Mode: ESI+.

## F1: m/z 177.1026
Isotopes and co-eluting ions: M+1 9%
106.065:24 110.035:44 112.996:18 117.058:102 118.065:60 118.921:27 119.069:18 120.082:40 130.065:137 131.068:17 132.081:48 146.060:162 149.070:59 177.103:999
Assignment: Likely formula C10H12N2O ([M+H]+, ion C10H13N2O+). Class: Pyridines and derivatives. Retention time: 85 s. Energy setting: 15.
Fragment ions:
- 177.103 = C10H13N2O+ (precursor)
- 149.070 = C8H9N2O+ (C2H4 lost)
- 146.060 = C9H8NO+ (CH5N lost)
- 132.081 = C9H10N+ (CH3NO lost)
- 130.065 = C9H8N+ (CH5NO lost)
- 120.082 = C8H10N+ (C2H3NO lost)
- 118.065 = C8H8N+ (C2H5NO lost)
- 106.065 = C7H8N+ (C3H5NO lost)
Chance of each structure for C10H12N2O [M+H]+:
- 0.21 cotinine, CN1C(=O)CCC1c1cccnc1
- 0.79 other

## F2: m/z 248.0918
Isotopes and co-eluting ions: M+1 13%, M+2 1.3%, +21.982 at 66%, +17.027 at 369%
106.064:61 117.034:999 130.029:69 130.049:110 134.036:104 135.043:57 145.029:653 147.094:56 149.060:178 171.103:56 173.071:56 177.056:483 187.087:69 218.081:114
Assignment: Likely formula C13H13NO4 ([M+H]+, ion C13H14NO4+). Retention time: 138 s. Energy setting: 15.
Fragment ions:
- 218.081 = C12H12NO3+ (CH2O lost)
- 177.056 = C10H9O3+ (C3H5NO lost)
- 149.060 = C9H9O2+ (C4H5NO2 lost)
- 145.029 = C9H5O2+ (C4H9NO2 lost)
- 135.043 = C8H7O2+ (C5H7NO2 lost)
- 130.049 = C5H8NO3+ (C8H6O lost)
- 117.034 = C8H5O+ (C5H9NO3 lost)
- 106.064 = C7H8N+ (C6H6O4 lost)
Chance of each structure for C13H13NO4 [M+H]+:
- 0.22 2-cyanoethyl (E)-3-(4-hydroxy-3-methoxyphenyl)prop-2-enoate, COc1cc(C=CC(=O)OCCC#N)ccc1O
- 0.04 C=CC(=O)NC(=O)C=Cc1ccc(O)c(OC)c1 (in silico)
- 0.74 other

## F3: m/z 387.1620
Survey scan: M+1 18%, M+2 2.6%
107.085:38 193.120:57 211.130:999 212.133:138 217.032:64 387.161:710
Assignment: Likely formula C16H28O9 ([M+Na]+, ion C16H28NaO9+). Retention time: 188 s. Energy setting: 15.
Fragment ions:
- 387.161 = C16H28NaO9+ (precursor)
- 217.032 = C6H10NaO7+ (C10H18O2 lost)
- 211.130 = C10H20NaO3+ (C6H8O6 lost)
- 193.120 = C10H18NaO2+ (C6H10O7 lost)

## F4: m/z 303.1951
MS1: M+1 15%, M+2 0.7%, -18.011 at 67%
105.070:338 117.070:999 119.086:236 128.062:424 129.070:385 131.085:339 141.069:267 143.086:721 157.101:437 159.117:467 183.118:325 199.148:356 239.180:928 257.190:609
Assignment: Composition C19H27O3+; not identified further. Retention time: 349 s. Energy setting: 15.
Fragment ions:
- 257.190 = C18H25O+ (CH2O2 lost)
- 239.180 = C18H23+ (CH2O2 + H2O lost)
- 199.148 = C15H19+ (C4H8O3 lost)
- 183.118 = C14H15+ (C5H12O3 lost)
- 159.117 = C12H15+ (C7H12O3 lost)
- 157.101 = C12H13+ (C7H14O3 lost)
- 143.086 = C11H11+ (C8H16O3 lost)
- 141.069 = C11H9+ (C8H18O3 lost)
- 131.085 = C10H11+ (C9H16O3 lost)
- 129.070 = C10H9+ (C9H18O3 lost)
- 119.086 = C9H11+ (C10H16O3 lost)
- 117.070 = C9H9+ (C10H18O3 lost)
- 105.070 = C8H9+ (C11H18O3 lost)

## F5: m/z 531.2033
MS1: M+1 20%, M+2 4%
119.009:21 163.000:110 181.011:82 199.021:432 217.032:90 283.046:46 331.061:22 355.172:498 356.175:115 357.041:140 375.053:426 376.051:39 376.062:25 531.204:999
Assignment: Likely formula C22H36O13 ([M+Na]+, ion C22H36NaO13+). Retention time: 362 s. Energy setting: 15.
Fragment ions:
- 531.204 = C22H36NaO13+ (precursor)
- 375.053 = C12H16NaO12+ (C10H20O lost)
- 357.041 = C12H14NaO11+ (C10H22O2 lost)
- 355.172 = C16H28NaO7+ (C6H8O6 lost)
- 283.046 = C12H11O8+
- 217.032 = C6H10NaO7+
- 199.021 = C6H8NaO6+
- 181.011 = C6H6NaO5+
- 163.000 = C6H4NaO4+
- 119.009 = C5H4NaO2+

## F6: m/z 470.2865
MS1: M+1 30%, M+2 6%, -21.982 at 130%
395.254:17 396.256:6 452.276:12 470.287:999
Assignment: Likely formula C26H41NO5 ([M+Na]+, ion C26H41NNaO5+). Class: Steroids and steroid derivatives. Retention time: 432 s. Energy setting: 15.
Fragment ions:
- 470.287 = C26H41NNaO5+ (precursor)
- 452.276 = C26H39NNaO4+ (H2O lost)
- 395.254 = C24H36NaO3+ (C2H5NO2 lost)
Chance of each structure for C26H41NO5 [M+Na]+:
- 0.13 CC(CCC(=O)NCC(=O)O)C1CCC2C3CCC4CC(=O)CCC4(C)C3CC(O)C12C (in silico)
- 0.03 7-oxo-glycolithocholate, CC(CCC(=O)NCC(=O)O)C1CCC2C3C(=O)CC4CC(O)CCC4(C)C3CCC12C
- 0.84 other

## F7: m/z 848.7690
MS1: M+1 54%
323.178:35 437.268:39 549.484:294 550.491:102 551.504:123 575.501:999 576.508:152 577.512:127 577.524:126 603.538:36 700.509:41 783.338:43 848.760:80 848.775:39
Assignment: triacylglycerol; TG 50:2; C53H98O6; [M+NH4]+. Retention time: 583 s. Energy setting: 15.
Fragment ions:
- 848.775 = C53H102NO6+ (precursor)
- 577.524 = C37H69O4+
- 575.501 = C37H67O4+
- 551.504 = C35H67O4+
- 549.484 = C35H65O4+

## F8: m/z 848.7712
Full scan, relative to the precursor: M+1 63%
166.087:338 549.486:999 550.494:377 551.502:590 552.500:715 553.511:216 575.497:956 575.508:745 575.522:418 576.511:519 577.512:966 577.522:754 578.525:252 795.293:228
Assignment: Composition C53H102NO6+; not identified further. Class: Glycerolipids. Retention time: 654 s. Energy setting: 15.
Fragment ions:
- 577.522 = C37H69O4+
- 575.522 = C34H71O6+
- 575.508 = C37H67O4+
- 552.500 = C34H66NO4+
- 551.502 = C35H67O4+
- 549.486 = C35H65O4+
- 166.087 = C9H12NO2+

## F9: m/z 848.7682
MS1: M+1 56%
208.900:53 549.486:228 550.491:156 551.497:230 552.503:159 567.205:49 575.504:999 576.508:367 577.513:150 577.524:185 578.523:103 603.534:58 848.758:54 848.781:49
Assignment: Level 3: TG 50:2 | C53H98O6 | [M+NH4]+. Retention time: 744 s. Energy setting: 15.
Fragment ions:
- 848.781 = C53H102NO6+ (precursor)
- 603.534 = C39H71O4+
- 577.524 = C37H69O4+
- 575.504 = C37H67O4+
- 552.503 = C34H66NO4+
- 549.486 = C35H65O4+

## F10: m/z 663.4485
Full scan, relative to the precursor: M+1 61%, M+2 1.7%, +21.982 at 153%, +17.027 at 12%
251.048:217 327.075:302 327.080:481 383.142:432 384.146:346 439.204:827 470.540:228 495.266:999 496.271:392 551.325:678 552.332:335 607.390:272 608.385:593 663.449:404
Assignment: Tentative: Tris(2,4-di-tert-butylphenyl)phosphate (C42H63O4P, [M+H]+), CC(C)(C)c1ccc(OP(=O)(Oc2ccc(C(C)(C)C)cc2C(C)(C)C)Oc2ccc(C(C)(C)C)cc2C(C)(C)C)c(C(C)(C)C)c1, or a close isomer. Class: Organic phosphoric acids and derivatives. Retention time: 769 s. Energy setting: 15.
Fragment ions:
- 663.449 = C42H64O4P+ (precursor)
- 607.390 = C38H56O4P+ (C4H8 lost)
- 551.325 = C34H48O4P+ (C8H16 lost)
- 495.266 = C30H40O4P+ (C12H24 lost)
- 439.204 = C26H32O4P+
- 383.142 = C22H24O4P+

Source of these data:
Instrument: Waters SYNAPT G2-S
